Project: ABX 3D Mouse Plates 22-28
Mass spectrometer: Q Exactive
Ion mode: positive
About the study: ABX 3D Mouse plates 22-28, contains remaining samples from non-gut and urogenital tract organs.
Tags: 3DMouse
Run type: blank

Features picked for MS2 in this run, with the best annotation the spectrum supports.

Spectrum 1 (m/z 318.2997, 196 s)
- {318.2997, 1.000} = precursor
- {270.2776, 0.409} = C17H36NO+ (CH4O2 lost)
- {88.0753, 0.071} = C4H10NO+
- {224.9391, 0.069}
- {122.0807, 0.063} = C4H12NO3+ (C14H28 lost)
- {74.0601, 0.049} = C3H8NO+
- {255.7511, 0.048}
- {256.1743, 0.047}
- {79.9600, 0.037}
- {58.0011, 0.035}
Which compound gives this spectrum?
Ion formula C18H40NO3+; adduct and structure open. Estimated probability 0.99.
Chance of each structure for C18H39NO3 [M+H]+: N,N-bis(2-hydroxyethyl)tetradecan-1-amine oxide, CCCCCCCCCCCCCC[N+]([O-])(CCO)CCO (13%); other (87%)

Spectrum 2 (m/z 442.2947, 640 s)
- {107.0490, 1.000} = C7H7O+
- {163.1117, 0.384} = C11H15O+
- {285.1475, 0.315} = C18H21O3+ (C9H19NO lost)
- {229.0859, 0.285} = C14H13O3+
- {191.1060, 0.276} = C12H15O2+
- {57.0703, 0.090} = C4H9+
- {183.2359, 0.068}
- {358.1140, 0.066}
- {167.8296, 0.065}
- {112.0732, 0.056}
- {216.1636, 0.056}
- {71.0855, 0.046} = C5H11+
Which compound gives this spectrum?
Ion C27H40NO4+, likely [M+NH4]+ of C27H36O4; structure open. Likely class: Benzene and substituted derivatives. Estimated probability 0.95.

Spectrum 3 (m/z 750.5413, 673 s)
- {361.2733, 1.000}
- {95.0854, 0.616} = C7H11+
- {81.0699, 0.561} = C6H9+
- {390.2775, 0.546}
- {67.0544, 0.530} = C5H7+
- {91.0543, 0.455} = C7H7+
- {120.9658, 0.438}
- {93.0701, 0.414} = C7H9+
- {164.0088, 0.404} = C2H8NNaO4P+
- {105.0696, 0.333} = C8H9+
- {119.0854, 0.323} = C9H11+
- {133.1009, 0.288} = C10H13+
- {107.0854, 0.286} = C8H11+
- {203.1787, 0.285} = C15H23+
Identity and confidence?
[M+Na]+ of PE O-36:3, C41H78NO7P. This ion alone may not settle the call. Estimated probability 0.91.

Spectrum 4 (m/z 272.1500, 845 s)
- {272.1495, 1.000} = precursor
- {230.1396, 0.448} = C12H16N5+ (C2H2O lost)
- {231.1236, 0.160} = C12H15N4O+ (C2H3N lost)
- {148.0871, 0.144} = C8H10N3+ (C6H8N2O lost)
- {124.0868, 0.058} = C6H10N3+ (C8H8N2O lost)
- {189.1135, 0.057} = C10H13N4+ (C4H5NO lost)
- {213.1134, 0.051} = C12H13N4+ (C2H5NO lost)
- {90.9768, 0.043}
- {188.1724, 0.040}
- {149.0701, 0.037} = C8H9N2O+ (C6H9N3 lost)
- {150.1030, 0.037} = C8H12N3+ (C6H6N2O lost)
- {75.0097, 0.033}
Best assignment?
C14H18N5O+ fits the precursor and fragments; [M+H]+ of C14H17N5O. Structure not assigned.

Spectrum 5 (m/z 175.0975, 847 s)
- {175.0977, 1.000} = precursor
- {158.0712, 0.134} = C9H8N3+ (NH3 lost)
- {107.9666, 0.107}
- {148.0866, 0.098} = C8H10N3+ (HCN lost)
- {134.0707, 0.071} = C7H8N3+ (C2H3N lost)
- {159.0661, 0.049} = C8H7N4+ (CH4 lost)
- {132.0804, 0.042}
- {133.0755, 0.038} = C8H9N2+ (CH2N2 lost)
- {135.0660, 0.035} = C6H7N4+ (C3H4 lost)
- {90.9764, 0.030}
- {159.0917, 0.011}
- {134.0958, 0.010}
- {135.0555, 0.010}
- {135.0913, 0.010} = C8H11N2+ (CN2 lost)
What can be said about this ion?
Ion formula C9H11N4+; adduct and structure open. Estimated probability 1.00.

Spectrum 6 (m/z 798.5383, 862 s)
- {184.0729, 1.000}
- {120.9658, 0.584}
- {164.0080, 0.455} = C2H8NNaO4P+
- {86.0964, 0.255} = C5H12N+
- {67.0547, 0.114} = C5H7+
- {185.0759, 0.098}
- {162.9547, 0.093}
- {93.0700, 0.083} = C7H9+
- {121.1015, 0.080} = C9H13+
- {187.0031, 0.072}
- {351.1141, 0.071}
- {81.0696, 0.071} = C6H9+
- {422.7864, 0.070}
- {68.9885, 0.065}
Annotation?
Ion formula C45H78NNaO7P+; adduct and structure open. Likely class: Glycerophospholipids. This ion alone may not settle the call. Estimated probability 0.96.
